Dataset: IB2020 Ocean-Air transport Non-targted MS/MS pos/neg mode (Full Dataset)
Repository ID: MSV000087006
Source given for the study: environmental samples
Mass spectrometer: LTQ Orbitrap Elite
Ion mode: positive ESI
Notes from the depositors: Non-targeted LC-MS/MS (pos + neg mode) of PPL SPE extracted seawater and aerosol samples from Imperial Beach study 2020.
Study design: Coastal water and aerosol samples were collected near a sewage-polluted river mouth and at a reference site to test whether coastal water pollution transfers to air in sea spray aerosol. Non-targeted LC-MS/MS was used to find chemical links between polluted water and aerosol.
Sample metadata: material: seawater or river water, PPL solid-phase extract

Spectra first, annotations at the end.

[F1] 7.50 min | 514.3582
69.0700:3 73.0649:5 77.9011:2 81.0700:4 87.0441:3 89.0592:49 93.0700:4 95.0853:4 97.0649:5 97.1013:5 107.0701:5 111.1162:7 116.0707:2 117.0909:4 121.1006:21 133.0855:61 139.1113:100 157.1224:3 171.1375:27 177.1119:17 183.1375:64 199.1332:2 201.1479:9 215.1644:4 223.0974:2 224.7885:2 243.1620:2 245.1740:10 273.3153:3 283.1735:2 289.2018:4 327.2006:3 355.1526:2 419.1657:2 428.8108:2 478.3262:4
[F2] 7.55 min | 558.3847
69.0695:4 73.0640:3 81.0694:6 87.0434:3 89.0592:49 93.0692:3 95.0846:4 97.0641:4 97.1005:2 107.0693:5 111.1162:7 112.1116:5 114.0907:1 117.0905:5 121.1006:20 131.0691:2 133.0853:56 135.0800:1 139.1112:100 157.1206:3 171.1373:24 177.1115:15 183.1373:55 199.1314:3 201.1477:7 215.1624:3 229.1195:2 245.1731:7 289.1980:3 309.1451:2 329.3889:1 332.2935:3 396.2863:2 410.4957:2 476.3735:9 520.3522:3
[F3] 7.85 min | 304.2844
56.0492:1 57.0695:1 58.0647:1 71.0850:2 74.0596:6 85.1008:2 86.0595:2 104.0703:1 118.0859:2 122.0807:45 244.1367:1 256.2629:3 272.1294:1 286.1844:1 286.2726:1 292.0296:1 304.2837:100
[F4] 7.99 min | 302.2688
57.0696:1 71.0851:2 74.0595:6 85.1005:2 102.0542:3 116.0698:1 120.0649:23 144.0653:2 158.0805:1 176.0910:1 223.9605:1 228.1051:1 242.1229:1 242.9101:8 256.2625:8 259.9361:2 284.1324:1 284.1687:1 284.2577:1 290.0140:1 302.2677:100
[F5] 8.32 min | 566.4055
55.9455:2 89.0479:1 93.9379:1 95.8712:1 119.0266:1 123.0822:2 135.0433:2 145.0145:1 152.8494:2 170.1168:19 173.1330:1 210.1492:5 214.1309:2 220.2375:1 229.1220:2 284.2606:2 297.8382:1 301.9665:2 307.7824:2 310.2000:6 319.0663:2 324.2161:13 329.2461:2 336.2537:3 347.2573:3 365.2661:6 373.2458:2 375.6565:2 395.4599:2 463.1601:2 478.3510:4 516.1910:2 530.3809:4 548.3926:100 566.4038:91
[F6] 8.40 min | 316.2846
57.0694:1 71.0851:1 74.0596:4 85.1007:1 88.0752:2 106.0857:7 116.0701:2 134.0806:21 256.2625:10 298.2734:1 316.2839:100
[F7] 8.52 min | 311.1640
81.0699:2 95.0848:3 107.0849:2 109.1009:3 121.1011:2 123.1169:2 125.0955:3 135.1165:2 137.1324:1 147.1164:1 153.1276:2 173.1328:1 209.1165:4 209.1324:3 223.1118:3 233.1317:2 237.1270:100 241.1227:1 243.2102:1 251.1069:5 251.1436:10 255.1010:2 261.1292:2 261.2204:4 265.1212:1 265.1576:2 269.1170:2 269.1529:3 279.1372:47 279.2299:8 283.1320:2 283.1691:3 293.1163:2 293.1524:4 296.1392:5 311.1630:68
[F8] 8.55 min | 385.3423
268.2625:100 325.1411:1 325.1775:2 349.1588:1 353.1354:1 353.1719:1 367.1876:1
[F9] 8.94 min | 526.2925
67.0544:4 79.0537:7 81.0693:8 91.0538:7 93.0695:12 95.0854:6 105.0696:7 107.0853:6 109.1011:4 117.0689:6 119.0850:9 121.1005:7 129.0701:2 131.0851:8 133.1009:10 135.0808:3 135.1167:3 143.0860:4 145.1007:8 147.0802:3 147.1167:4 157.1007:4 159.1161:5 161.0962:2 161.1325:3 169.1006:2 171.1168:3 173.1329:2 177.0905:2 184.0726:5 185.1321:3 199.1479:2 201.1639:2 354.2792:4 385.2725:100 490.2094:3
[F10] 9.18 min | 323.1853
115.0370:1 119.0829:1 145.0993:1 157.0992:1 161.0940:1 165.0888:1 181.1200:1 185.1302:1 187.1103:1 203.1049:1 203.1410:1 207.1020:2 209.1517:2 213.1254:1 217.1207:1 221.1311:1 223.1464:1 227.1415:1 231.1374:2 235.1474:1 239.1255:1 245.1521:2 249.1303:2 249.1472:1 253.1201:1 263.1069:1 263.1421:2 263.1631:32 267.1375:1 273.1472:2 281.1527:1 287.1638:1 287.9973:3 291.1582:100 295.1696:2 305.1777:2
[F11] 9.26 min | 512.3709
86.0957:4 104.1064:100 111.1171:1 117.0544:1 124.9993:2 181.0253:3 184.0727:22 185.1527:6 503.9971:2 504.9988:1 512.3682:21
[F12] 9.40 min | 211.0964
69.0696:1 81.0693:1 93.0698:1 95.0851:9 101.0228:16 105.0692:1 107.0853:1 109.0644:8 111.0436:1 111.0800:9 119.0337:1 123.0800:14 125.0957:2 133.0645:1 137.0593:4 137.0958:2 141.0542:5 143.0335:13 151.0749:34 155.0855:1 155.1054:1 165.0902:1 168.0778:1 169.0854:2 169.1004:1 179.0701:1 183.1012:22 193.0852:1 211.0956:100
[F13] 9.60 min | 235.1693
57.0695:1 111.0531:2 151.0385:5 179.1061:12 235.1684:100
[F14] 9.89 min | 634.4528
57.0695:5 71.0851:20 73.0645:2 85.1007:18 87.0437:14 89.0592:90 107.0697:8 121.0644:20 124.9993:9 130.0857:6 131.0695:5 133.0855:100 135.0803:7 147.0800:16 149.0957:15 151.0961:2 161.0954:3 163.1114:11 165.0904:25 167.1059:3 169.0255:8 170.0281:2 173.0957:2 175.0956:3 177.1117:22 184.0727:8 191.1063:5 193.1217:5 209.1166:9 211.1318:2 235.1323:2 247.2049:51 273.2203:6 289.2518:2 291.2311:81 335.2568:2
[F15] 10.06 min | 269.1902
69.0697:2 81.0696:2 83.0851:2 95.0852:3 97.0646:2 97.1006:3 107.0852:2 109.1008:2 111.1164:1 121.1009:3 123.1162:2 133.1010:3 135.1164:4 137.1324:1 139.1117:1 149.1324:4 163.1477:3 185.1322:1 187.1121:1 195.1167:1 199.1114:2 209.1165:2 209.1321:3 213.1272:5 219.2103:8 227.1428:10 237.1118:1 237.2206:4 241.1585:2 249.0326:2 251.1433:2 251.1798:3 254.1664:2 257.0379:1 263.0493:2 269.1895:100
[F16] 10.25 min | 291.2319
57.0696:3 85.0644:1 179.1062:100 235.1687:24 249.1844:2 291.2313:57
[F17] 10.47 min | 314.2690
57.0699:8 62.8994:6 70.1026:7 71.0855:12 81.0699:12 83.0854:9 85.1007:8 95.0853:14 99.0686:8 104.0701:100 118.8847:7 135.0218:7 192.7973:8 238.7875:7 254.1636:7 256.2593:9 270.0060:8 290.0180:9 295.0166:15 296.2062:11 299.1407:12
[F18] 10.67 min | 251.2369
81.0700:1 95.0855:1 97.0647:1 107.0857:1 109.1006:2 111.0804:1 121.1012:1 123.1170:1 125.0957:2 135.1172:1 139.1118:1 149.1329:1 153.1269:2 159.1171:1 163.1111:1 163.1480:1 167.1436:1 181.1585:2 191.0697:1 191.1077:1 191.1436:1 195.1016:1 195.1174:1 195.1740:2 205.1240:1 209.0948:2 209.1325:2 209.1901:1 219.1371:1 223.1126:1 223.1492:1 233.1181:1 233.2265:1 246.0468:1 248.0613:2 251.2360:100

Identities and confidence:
F1 (514.3582): Likely formula C24H48O10 ([M+NH4]+, ion C24H52NO10+). Likely class: Fatty Acyls.
Structure candidates for C24H48O10 [M+NH4]+, most likely first: COC(=O)CCCCCCCCOCCOCCOCCOCCOCCOCCOCCO (in silico) 0.10; something else 0.90
Assigned peaks: m/z 73.0649 C4H9O+; m/z 89.0592 C4H9O2+; m/z 93.0700 C7H9+; m/z 95.0853 C7H11+; m/z 97.0649 C6H9O+; m/z 97.1013 C7H13+; m/z 107.0701 C4H11O3+; m/z 111.1162 C8H15+; m/z 121.1006 C9H13+; m/z 133.0855 C6H13O3+; m/z 139.1113 C9H15O+; m/z 171.1375 C10H19O2+; m/z 177.1119 C8H17O4+; m/z 183.1375 C11H19O2+; m/z 201.1479 C11H21O3+; m/z 245.1740 C13H25O4+
F2 (558.3847): Likely formula C26H52O11 ([M+NH4]+, ion C26H56NO11+). Likely class: Fatty Acyls.
Structure candidates for C26H52O11 [M+NH4]+, most likely first: COC(=O)CCCCCCCCOCCOCCOCCOCCOCCOCCOCCOCCO (in silico) 0.14; something else 0.86
Assigned peaks: m/z 69.0695 C5H9+; m/z 81.0694 C6H9+; m/z 89.0592 C4H9O2+; m/z 97.0641 C6H9O+; m/z 107.0693 C4H11O3+; m/z 111.1162 C8H15+; m/z 117.0905 C6H13O2+; m/z 121.1006 C9H13+; m/z 133.0853 C6H13O3+; m/z 139.1112 C9H15O+; m/z 171.1373 C10H19O2+; m/z 177.1115 C8H17O4+; m/z 183.1373 C11H19O2+; m/z 201.1477 C11H21O3+; m/z 245.1731 C13H25O4+
F3 (304.2844): The ion is C17H38NO3+.
Assigned peaks: m/z 71.0850 C5H11+; m/z 74.0596 C3H8NO+; m/z 85.1008 C6H13+; m/z 86.0595 C4H8NO+; m/z 118.0859 C5H12NO2+; m/z 122.0807 C4H12NO3+; m/z 256.2629 C16H34NO+ (loss of CH4O2); m/z 304.2837 C17H38NO3+ precursor
F4 (302.2688): Likely formula C17H35NO3 ([M+H]+, ion C17H36NO3+). Likely class: Carboxylic acids and derivatives.
Assigned peaks: m/z 57.0696 C4H9+; m/z 71.0851 C5H11+; m/z 74.0595 C3H8NO+; m/z 85.1005 C6H13+; m/z 102.0542 C4H8NO2+; m/z 116.0698 C5H10NO2+; m/z 120.0649 C4H10NO3+; m/z 256.2625 C16H34NO+ (loss of CH2O2); m/z 284.2577 C17H34NO2+ (loss of H2O); m/z 302.2677 C17H36NO3+ precursor
F5 (566.4055): Best ion formula, uncertain: C32H56NO7+.
Assigned peaks: m/z 170.1168 C9H16NO2+; m/z 310.2000 C17H28NO4+; m/z 324.2161 C18H30NO4+; m/z 365.2661 C22H37O4+; m/z 478.3510 C28H48NO5+ (loss of C4H8O2); m/z 548.3926 C32H54NO6+ (loss of H2O); m/z 566.4038 C32H56NO7+ precursor
F6 (316.2846): Likely formula C18H37NO3 ([M+H]+, ion C18H38NO3+).
Assigned peaks: m/z 71.0851 C5H11+; m/z 74.0596 C3H8NO+; m/z 85.1007 C6H13+; m/z 88.0752 C4H10NO+; m/z 106.0857 C4H12NO2+; m/z 116.0701 C5H10NO2+; m/z 134.0806 C5H12NO3+; m/z 256.2625 C16H34NO+ (loss of C2H4O2); m/z 298.2734 C18H36NO2+ (loss of H2O); m/z 316.2839 C18H38NO3+ precursor
F7 (311.1640): The ion is C20H23O3+.
Assigned peaks: m/z 237.1270 C17H17O+ (loss of C3H6O2); m/z 279.1372 C19H19O2+ (loss of CH4O); m/z 311.1630 C20H23O3+ precursor
F8 (385.3423): The ion is C22H45N2O3+.
Structure candidates for C22H45N2O3 [M]+, most likely first: CCCCCCCCCCCCCC(=O)NCCC[N+](C)(C)CC(=O)OC 0.11; something else 0.89
Assigned peaks: m/z 268.2625 C17H34NO+
F9 (526.2925): Lipid: LPE 22:6 (C27H44NO7P, [M+H]+). The chain is known only by its carbons and double bonds.
Assigned peaks: m/z 79.0537 C6H7+; m/z 81.0693 C6H9+; m/z 91.0538 C7H7+; m/z 93.0695 C7H9+; m/z 95.0854 C7H11+; m/z 105.0696 C8H9+; m/z 107.0853 C8H11+; m/z 117.0689 C9H9+; m/z 119.0850 C9H11+; m/z 121.1005 C9H13+; m/z 131.0851 C10H11+; m/z 133.1009 C10H13+; m/z 145.1007 C11H13+; m/z 147.1167 C11H15+; m/z 157.1007 C12H13+; m/z 159.1161 C12H15+; m/z 385.2725 C25H37O3+
F10 (323.1853): Likely formula C18H26O5 ([M+H]+, ion C18H27O5+).
Assigned peaks: m/z 263.1631 C16H23O3+ (loss of C2H4O2); m/z 291.1582 C17H23O4+ (loss of CH4O)
F11 (512.3709): The ion is C25H55NO7P+. Likely class: Glycerophospholipids.
Assigned peaks: m/z 104.1064 C5H14NO+; m/z 184.0727 C5H15NO4P+; m/z 185.1527 C11H21O2+; m/z 512.3682 C25H55NO7P+ precursor
F12 (211.0964): The ion is C11H15O4+.
Assigned peaks: m/z 95.0851 C7H11+; m/z 101.0228 C4H5O3+; m/z 109.0644 C7H9O+; m/z 111.0800 C7H11O+; m/z 123.0800 C8H11O+ (loss of C3H4O3); m/z 125.0957 C8H13O+ (loss of C3H2O3); m/z 137.0593 C8H9O2+ (loss of C3H6O2); m/z 137.0958 C9H13O+ (loss of C2H2O3); m/z 141.0542 C7H9O3+ (loss of C4H6O); m/z 143.0335 C6H7O4+ (loss of C5H8); m/z 151.0749 C9H11O2+ (loss of C2H4O2); m/z 169.0854 C9H13O3+ (loss of C2H2O); m/z 183.1012 C10H15O3+ (loss of CO); m/z 193.0852 C11H13O3+ (loss of H2O); m/z 211.0956 C11H15O4+ precursor
F13 (235.1693): Likely formula C15H22O2 ([M+H]+, ion C15H23O2+).
Structure candidates for C15H22O2 [M+H]+, most likely first: butyl 4-tert-butylbenzoate, CCCCOC(=O)c1ccc(C(C)(C)C)cc1 0.08; butan-2-yl 4-tert-butylbenzoate, CCC(C)OC(=O)c1ccc(C(C)(C)C)cc1 0.07; something else 0.85
Assigned peaks: m/z 57.0695 C4H9+; m/z 179.1061 C11H15O2+ (loss of C4H8); m/z 235.1684 C15H23O2+ precursor
F14 (634.4528): The ion is C33H64NO10+.
Assigned peaks: m/z 57.0695 C4H9+; m/z 71.0851 C5H11+; m/z 85.1007 C6H13+; m/z 87.0437 C4H7O2+; m/z 89.0592 C4H9O2+; m/z 107.0697 C4H11O3+; m/z 121.0644 C8H9O+; m/z 131.0695 C6H11O3+; m/z 133.0855 C6H13O3+; m/z 135.0803 C9H11O+; m/z 147.0800 C10H11O+; m/z 149.0957 C10H13O+; m/z 163.1114 C11H15O+; m/z 165.0904 C10H13O2+; m/z 177.1117 C8H17O4+; m/z 191.1063 C12H15O2+; m/z 193.1217 C12H17O2+; m/z 209.1166 C12H17O3+; m/z 247.2049 C17H27O+; m/z 273.2203 C19H29O+; m/z 291.2311 C19H31O2+
F15 (269.1902): The ion is C19H25O+.
Assigned peaks: m/z 69.0697 C5H9+; m/z 81.0696 C6H9+; m/z 83.0851 C6H11+; m/z 95.0852 C7H11+; m/z 97.0646 C6H9O+; m/z 97.1006 C7H13+; m/z 107.0852 C8H11+; m/z 109.1008 C8H13+; m/z 111.1164 C8H15+; m/z 121.1009 C9H13+; m/z 123.1162 C9H15+; m/z 133.1010 C10H13+; m/z 135.1164 C10H15+; m/z 137.1324 C10H17+; m/z 139.1117 C9H15O+; m/z 149.1324 C11H17+; m/z 163.1477 C12H19+; m/z 185.1322 C14H17+ (loss of C5H8O); m/z 195.1167 C15H15+ (loss of C4H10O); m/z 199.1114 C14H15O+ (loss of C5H10); m/z 209.1321 C16H17+ (loss of C3H8O); m/z 213.1272 C15H17O+ (loss of C4H8); m/z 227.1428 C16H19O+ (loss of C3H6); m/z 241.1585 C17H21O+ (loss of C2H4); m/z 254.1664 C18H22O+•; m/z 269.1895 C19H25O+ precursor
F16 (291.2319): The ion is C19H31O2+.
Assigned peaks: m/z 179.1062 C11H15O2+; m/z 235.1687 C15H23O2+ (loss of C4H8); m/z 291.2313 C19H31O2+ precursor
F17 (314.2690): Likely formula C18H35NO3 ([M+H]+, ion C18H36NO3+). Likely class: Carboxylic acids and derivatives.
Structure candidates for C18H35NO3 [M+H]+, most likely first: N-palmitoylglycine, CCCCCCCCCCCCCCCC(=O)NCC(=O)O 0.15; something else 0.85
Assigned peaks: m/z 57.0699 C4H9+; m/z 71.0855 C5H11+; m/z 81.0699 C6H9+; m/z 83.0854 C6H11+; m/z 85.1007 C6H13+; m/z 95.0853 C7H11+; m/z 104.0701 C4H10NO2+
F18 (251.2369): The ion is C17H31O+.
Assigned peaks: m/z 81.0700 C6H9+; m/z 95.0855 C7H11+; m/z 97.0647 C6H9O+; m/z 107.0857 C8H11+; m/z 109.1006 C8H13+; m/z 111.0804 C7H11O+; m/z 121.1012 C9H13+; m/z 123.1170 C9H15+; m/z 125.0957 C8H13O+; m/z 135.1172 C10H15+; m/z 139.1118 C9H15O+; m/z 153.1269 C10H17O+ (loss of C7H14); m/z 163.1480 C12H19+ (loss of C5H12O); m/z 181.1585 C12H21O+ (loss of C5H10); m/z 195.1740 C13H23O+ (loss of C4H8); m/z 209.1901 C14H25O+ (loss of C3H6); m/z 251.2360 C17H31O+ precursor
